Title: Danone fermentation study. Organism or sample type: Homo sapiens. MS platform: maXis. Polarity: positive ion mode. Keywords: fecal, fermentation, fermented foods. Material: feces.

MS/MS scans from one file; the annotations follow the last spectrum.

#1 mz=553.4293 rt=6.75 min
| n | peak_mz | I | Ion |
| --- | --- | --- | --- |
| 1 | 133.0858 | 100.00 | C6H13O3+ |
| 2 | 553.4323 | 82.03 | precursor |
| 3 | 89.0600 | 62.74 | C4H9O2+ |
| 4 | 177.1126 | 52.64 | C8H17O4+ |
| 5 | 371.2285 | 41.11 |  |
| 6 | 271.2599 | 22.13 |  |
| 7 | 85.1016 | 19.03 | C6H13+ |
| 8 | 183.2118 | 18.97 |  |
| 9 | 315.2868 | 13.85 |  |
| 10 | 283.1759 | 13.45 |  |
| 11 | 221.1377 | 12.67 | C10H21O5+ |
| 12 | 113.1315 | 9.52 | C8H17+ |
| 13 | 117.0912 | 8.05 | C6H13O2+ |
| 14 | 265.1617 | 7.60 |  |
| 15 | 372.2291 | 6.81 |  |
| 16 | 327.2037 | 6.02 |  |
| 17 | 227.2363 | 4.50 | C15H31O+ |
| 18 | 141.1610 | 4.45 |  |
| 19 | 509.4017 | 4.45 | C27H57O8+ (C2H4O lost) |
| 20 | 309.1923 | 4.28 |  |
| 21 | 175.1009 | 4.11 |  |
| 22 | 127.1508 | 4.05 |  |
| 23 | 178.1158 | 4.05 |  |
| 24 | 551.3904 | 4.05 |  |
| 25 | 316.2943 | 3.66 |  |
| 26 | 111.1179 | 3.49 |  |
| 27 | 551.6355 | 3.38 |  |
| 28 | 125.1356 | 3.32 |  |
| 29 | 551.3294 | 3.32 |  |
| 30 | 551.3527 | 3.32 |  |
| 31 | 359.3112 | 3.10 |  |
| 32 | 327.1689 | 2.93 |  |
| 33 | 195.1237 | 2.87 |  |
| 34 | 95.0854 | 2.76 |  |
| 35 | 550.3767 | 2.76 |  |
| 36 | 135.0883 | 2.65 |  |
#2 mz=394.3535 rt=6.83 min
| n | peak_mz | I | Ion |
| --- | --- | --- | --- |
| 1 | 377.3265 | 100.00 | C21H45O5+ (NH3 lost) |
| 2 | 195.1220 | 43.14 | C8H19O5+ |
| 3 | 89.0600 | 28.59 |  |
| 4 | 378.3316 | 19.20 |  |
| 5 | 133.0847 | 16.17 |  |
| 6 | 177.1124 | 6.87 |  |
| 7 | 85.0998 | 6.39 |  |
| 8 | 196.1229 | 4.41 |  |
| 9 | 151.0955 | 4.21 | C6H15O4+ |
| 10 | 394.3515 | 4.21 | precursor |
| 11 | 333.2995 | 3.52 |  |
| 12 | 183.2053 | 2.63 |  |
| 13 | 113.1313 | 2.59 |  |
| 14 | 374.3405 | 2.39 |  |
| 15 | 139.1505 | 2.18 |  |
| 16 | 337.1137 | 2.10 |  |
#3 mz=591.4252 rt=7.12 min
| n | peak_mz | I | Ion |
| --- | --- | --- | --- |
| 1 | 411.3623 | 100.00 | C29H47O+ |
| 2 | 412.3656 | 33.98 |  |
| 3 | 589.4313 | 11.16 |  |
| 4 | 591.4273 | 10.28 | precursor |
| 5 | 429.3737 | 6.98 |  |
| 6 | 393.3487 | 5.16 |  |
| 7 | 413.3667 | 4.58 |  |
| 8 | 430.3782 | 2.32 |  |
#4 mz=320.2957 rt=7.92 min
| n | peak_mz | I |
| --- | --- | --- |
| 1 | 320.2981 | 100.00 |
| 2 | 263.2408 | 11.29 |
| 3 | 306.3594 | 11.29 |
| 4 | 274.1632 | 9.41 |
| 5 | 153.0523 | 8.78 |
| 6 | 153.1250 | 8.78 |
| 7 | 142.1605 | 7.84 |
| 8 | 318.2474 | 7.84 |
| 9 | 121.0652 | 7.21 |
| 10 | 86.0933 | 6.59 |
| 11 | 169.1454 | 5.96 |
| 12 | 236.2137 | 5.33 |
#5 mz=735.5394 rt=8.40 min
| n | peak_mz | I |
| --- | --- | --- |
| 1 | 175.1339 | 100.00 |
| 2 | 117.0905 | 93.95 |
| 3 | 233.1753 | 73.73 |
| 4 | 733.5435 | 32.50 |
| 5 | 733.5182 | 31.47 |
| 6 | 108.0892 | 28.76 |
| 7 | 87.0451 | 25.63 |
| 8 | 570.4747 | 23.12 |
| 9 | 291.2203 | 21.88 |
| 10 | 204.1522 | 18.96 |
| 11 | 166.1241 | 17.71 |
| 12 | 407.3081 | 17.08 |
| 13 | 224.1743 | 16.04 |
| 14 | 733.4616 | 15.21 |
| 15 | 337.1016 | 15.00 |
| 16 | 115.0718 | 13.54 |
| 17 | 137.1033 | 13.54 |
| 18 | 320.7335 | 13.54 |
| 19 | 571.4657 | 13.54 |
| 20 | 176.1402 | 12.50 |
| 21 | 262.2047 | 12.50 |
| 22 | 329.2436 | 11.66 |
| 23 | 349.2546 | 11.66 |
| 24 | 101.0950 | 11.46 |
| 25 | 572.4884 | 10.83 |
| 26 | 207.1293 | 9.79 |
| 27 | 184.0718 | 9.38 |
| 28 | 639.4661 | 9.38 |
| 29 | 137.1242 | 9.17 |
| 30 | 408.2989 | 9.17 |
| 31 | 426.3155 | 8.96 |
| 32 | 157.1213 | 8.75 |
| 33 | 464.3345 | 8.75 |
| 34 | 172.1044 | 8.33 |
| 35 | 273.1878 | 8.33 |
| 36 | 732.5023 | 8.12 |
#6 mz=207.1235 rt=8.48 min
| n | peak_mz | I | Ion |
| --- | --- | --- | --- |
| 1 | 207.1228 | 100.00 | precursor |
| 2 | 165.1131 | 60.25 | C8H13N4+ (C2H2O lost) |
| 3 | 148.0858 | 27.78 | C8H10N3+ (C2H5NO lost) |
| 4 | 166.0979 | 21.09 | C8H12N3O+ (C2H3N lost) |
| 5 | 124.0879 | 5.69 |  |
| 6 | 83.0597 | 4.12 | C4H7N2+ |
| 7 | 150.0598 | 4.02 |  |
| 8 | 149.0862 | 3.43 |  |
| 9 | 167.0876 | 2.26 |  |
#7 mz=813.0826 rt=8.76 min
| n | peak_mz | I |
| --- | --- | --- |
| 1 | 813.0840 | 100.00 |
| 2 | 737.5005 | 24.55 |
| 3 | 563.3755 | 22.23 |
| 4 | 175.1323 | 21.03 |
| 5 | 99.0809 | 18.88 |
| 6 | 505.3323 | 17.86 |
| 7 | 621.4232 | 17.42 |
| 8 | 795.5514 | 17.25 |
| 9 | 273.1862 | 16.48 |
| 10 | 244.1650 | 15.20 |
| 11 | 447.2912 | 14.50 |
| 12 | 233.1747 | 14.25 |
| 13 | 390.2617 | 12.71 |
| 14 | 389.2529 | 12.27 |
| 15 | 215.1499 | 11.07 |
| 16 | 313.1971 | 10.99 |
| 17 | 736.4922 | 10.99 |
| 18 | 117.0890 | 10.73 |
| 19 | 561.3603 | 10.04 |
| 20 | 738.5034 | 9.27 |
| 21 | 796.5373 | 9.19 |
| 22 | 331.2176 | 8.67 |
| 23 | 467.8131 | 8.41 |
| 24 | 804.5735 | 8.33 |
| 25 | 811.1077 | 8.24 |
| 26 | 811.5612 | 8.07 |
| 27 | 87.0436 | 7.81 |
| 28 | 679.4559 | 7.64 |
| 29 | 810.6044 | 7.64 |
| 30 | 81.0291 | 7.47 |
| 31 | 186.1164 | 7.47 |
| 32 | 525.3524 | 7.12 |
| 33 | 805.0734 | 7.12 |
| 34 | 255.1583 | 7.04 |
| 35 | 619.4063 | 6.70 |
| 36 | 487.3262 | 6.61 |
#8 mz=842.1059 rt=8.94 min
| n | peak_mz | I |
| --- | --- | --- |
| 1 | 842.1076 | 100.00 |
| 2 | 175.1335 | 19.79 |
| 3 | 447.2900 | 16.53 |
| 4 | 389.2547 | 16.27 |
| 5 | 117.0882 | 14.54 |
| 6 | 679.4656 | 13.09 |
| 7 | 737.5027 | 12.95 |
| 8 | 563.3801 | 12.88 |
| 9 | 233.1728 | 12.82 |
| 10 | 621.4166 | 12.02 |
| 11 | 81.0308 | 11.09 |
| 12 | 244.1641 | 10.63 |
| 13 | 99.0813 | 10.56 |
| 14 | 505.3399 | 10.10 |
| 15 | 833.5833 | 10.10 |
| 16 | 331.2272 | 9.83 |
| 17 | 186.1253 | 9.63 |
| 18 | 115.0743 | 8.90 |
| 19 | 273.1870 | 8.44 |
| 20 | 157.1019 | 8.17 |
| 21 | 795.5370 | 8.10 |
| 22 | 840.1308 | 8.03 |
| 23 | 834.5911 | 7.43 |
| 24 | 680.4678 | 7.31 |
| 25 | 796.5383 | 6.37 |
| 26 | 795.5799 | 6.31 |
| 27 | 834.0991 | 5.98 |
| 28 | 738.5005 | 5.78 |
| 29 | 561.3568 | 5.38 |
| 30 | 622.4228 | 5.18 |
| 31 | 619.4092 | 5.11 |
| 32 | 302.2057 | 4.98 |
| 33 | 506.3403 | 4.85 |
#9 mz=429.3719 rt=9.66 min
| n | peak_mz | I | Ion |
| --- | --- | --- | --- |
| 1 | 429.3721 | 100.00 | precursor |
| 2 | 165.0905 | 31.08 | C10H13O2+ |
| 3 | 427.3041 | 15.48 |  |
| 4 | 163.1116 | 9.12 | C11H15O+ |
| 5 | 205.1226 | 8.54 | C13H17O2+ |
| 6 | 166.0957 | 4.84 |  |
| 7 | 177.0933 | 4.55 |  |
| 8 | 149.0964 | 4.31 | C10H13O+ |
| 9 | 191.1103 | 4.20 |  |
| 10 | 219.1373 | 3.21 | C14H19O2+ |
| 11 | 289.2228 | 3.18 |  |
| 12 | 187.1185 | 2.94 |  |
| 13 | 275.2021 | 2.86 |  |
| 14 | 206.1290 | 2.77 |  |
| 15 | 135.0789 | 2.39 |  |
| 16 | 119.0845 | 2.27 | C9H11+ |
| 17 | 303.2316 | 2.01 | C20H31O2+ |
| 18 | 163.0729 | 1.86 |  |
| 19 | 401.3412 | 1.81 | C27H45O2+ (C2H4 lost) |
| 20 | 317.2399 | 1.66 |  |
| 21 | 164.0837 | 1.60 |  |
| 22 | 137.0930 | 1.54 |  |
| 23 | 175.1148 | 1.54 |  |
| 24 | 85.1019 | 1.40 | C6H13+ |
| 25 | 359.2942 | 1.40 | C24H39O2+ (C5H10 lost) |
| 26 | 121.0986 | 1.34 |  |
| 27 | 150.1187 | 1.34 |  |
| 28 | 201.1223 | 1.34 |  |
| 29 | 291.2972 | 1.34 |  |
| 30 | 394.2968 | 1.28 |  |
| 31 | 136.0871 | 1.22 |  |
| 32 | 299.2354 | 1.22 |  |
| 33 | 243.2147 | 1.19 |  |
| 34 | 427.2529 | 1.19 |  |
| 35 | 160.1291 | 1.17 |  |
| 36 | 413.3715 | 1.17 |  |
#10 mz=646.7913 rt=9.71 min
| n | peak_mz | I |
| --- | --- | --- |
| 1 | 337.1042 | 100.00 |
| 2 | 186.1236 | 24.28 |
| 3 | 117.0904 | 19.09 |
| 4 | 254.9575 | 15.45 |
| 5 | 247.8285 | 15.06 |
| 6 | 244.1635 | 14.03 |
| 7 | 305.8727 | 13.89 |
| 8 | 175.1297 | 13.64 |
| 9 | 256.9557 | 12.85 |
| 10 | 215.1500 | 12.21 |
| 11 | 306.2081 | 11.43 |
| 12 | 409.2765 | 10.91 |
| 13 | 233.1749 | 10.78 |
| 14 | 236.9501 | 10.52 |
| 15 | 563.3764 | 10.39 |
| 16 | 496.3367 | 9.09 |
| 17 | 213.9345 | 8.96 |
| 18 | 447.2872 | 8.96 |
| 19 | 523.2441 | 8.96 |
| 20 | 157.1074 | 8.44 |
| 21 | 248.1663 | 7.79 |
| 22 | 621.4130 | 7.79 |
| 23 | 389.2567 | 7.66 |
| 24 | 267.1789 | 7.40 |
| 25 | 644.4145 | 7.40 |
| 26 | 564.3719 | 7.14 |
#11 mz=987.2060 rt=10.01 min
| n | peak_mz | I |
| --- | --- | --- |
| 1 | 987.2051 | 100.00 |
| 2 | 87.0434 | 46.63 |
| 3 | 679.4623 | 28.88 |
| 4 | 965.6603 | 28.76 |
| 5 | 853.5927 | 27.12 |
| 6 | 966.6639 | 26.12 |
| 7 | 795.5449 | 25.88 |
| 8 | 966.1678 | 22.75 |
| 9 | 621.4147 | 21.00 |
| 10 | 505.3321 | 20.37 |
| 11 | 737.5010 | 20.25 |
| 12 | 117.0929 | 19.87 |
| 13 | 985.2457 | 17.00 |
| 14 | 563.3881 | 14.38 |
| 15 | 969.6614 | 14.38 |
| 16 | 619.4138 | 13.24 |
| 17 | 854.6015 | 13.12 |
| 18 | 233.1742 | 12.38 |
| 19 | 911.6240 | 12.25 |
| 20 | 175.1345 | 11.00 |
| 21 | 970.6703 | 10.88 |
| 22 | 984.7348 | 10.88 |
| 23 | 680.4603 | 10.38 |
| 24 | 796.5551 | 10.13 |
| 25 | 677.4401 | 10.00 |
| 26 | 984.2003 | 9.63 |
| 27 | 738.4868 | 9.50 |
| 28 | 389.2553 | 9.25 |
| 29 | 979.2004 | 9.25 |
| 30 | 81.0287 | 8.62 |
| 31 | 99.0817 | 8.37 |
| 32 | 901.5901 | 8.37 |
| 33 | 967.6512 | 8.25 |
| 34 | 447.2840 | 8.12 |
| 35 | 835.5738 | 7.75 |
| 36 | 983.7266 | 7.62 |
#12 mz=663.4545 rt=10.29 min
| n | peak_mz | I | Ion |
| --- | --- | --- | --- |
| 1 | 663.4533 | 100.00 | precursor |
| 2 | 495.2669 | 69.58 |  |
| 3 | 551.3271 | 60.84 | C34H48O4P+ |
| 4 | 439.2008 | 54.88 | C26H32O4P+ |
| 5 | 607.3875 | 43.87 | C38H56O4P+ (C4H8 lost) |
| 6 | 496.2680 | 29.15 |  |
| 7 | 327.0781 | 28.34 | C18H16O4P+ |
| 8 | 608.3947 | 24.55 |  |
| 9 | 552.3344 | 20.40 | C34H49O4P+• |
| 10 | 383.1423 | 19.13 |  |
| 11 | 251.0492 | 15.88 |  |
| 12 | 553.3310 | 9.75 |  |
| 13 | 497.2744 | 7.58 |  |
| 14 | 244.1639 | 6.59 |  |
| 15 | 328.0814 | 6.14 |  |
| 16 | 440.2088 | 6.14 |  |
| 17 | 609.4078 | 5.33 |  |
| 18 | 661.4756 | 5.15 |  |
| 19 | 384.1439 | 4.78 |  |
| 20 | 660.7161 | 4.69 |  |
| 21 | 147.1160 | 4.42 |  |
| 22 | 267.1862 | 4.42 |  |
| 23 | 307.1081 | 4.42 |  |
| 24 | 363.1818 | 4.24 |  |
| 25 | 295.7016 | 3.70 |  |
| 26 | 364.1721 | 3.61 |  |
| 27 | 439.1233 | 3.52 |  |
| 28 | 466.8177 | 3.52 |  |
| 29 | 286.8637 | 3.43 |  |
| 30 | 660.2209 | 3.43 |  |
| 31 | 132.9696 | 3.34 |  |
| 32 | 96.9287 | 3.25 |  |
| 33 | 195.8010 | 3.25 |  |
| 34 | 467.5603 | 3.25 |  |
| 35 | 608.2786 | 3.25 |  |
| 36 | 87.0464 | 2.98 |  |

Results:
1 (553.4293): Likely formula C29H60O9 ([M+H]+, ion C29H61O9+). Likely class: Organooxygen compounds.
Ranked candidates for C29H60O9 [M+H]+: CCCCCCCCCCCCCOCCOCCOCCOCCOCCOCCOCCOCCO: 36%; CC(C)CCCCCCCCCCOCCOCCOCCOCCOCCOCCOCCOCCO: 5%; something else: 59%
2 (394.3535): Likely formula C21H44O5 ([M+NH4]+, ion C21H48NO5+). Likely class: Organooxygen compounds.
Ranked candidates for C21H44O5 [M+NH4]+: 2-[2-[2-(2-tridecoxyethoxy)ethoxy]ethoxy]ethanol, CCCCCCCCCCCCCOCCOCCOCCOCCO: 25%; 2-[2-[2-[2-(11-methyldodecoxy)ethoxy]ethoxy]ethoxy]ethanol, CC(C)CCCCCCCCCCOCCOCCOCCOCCO: 3%; something else: 72%
3 (591.4252): Likely formula C35H58O7 ([M+H]+, ion C35H59O7+).
Ranked candidates for C35H58O7 [M+H]+: CCC(CCC(C)C1CCC2C3C(=O)C=C4CC(OC5OC(CO)C(O)C(O)C5O)CCC4(C)C3CCC12C)C(C)C: 47%; something else: 53%
4 (320.2957): No annotation.
5 (735.5394): No annotation.
6 (207.1235): Ion formula C10H15N4O+; adduct and structure open.
7 (813.0826): No confident match or formula.
8 (842.1059): Not annotated.
9 (429.3719): Ion formula C29H49O2+; adduct and structure open.
Ranked candidates for C29H48O2 [M+H]+: C=C(C)CCCC(C)CCCC(C)CCCC1(C)CCc2c(C)c(O)c(C)c(C)c2O1: 30%; C=C(C)C(CCC(C)CCCC(C)C)CCC1(C)CCc2c(C)c(O)c(C)c(C)c2O1: 3%; something else: 67%
10 (646.7913): No confident match or formula.
11 (987.2060): Not annotated.
12 (663.4545): Tris(2,4-di-tert-butylphenyl)phosphate, C42H63O4P, [M+H]+, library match (level 2). SMILES CC(C)(C)c1ccc(OP(=O)(Oc2ccc(C(C)(C)C)cc2C(C)(C)C)Oc2ccc(C(C)(C)C)cc2C(C)(C)C)c(C(C)(C)C)c1
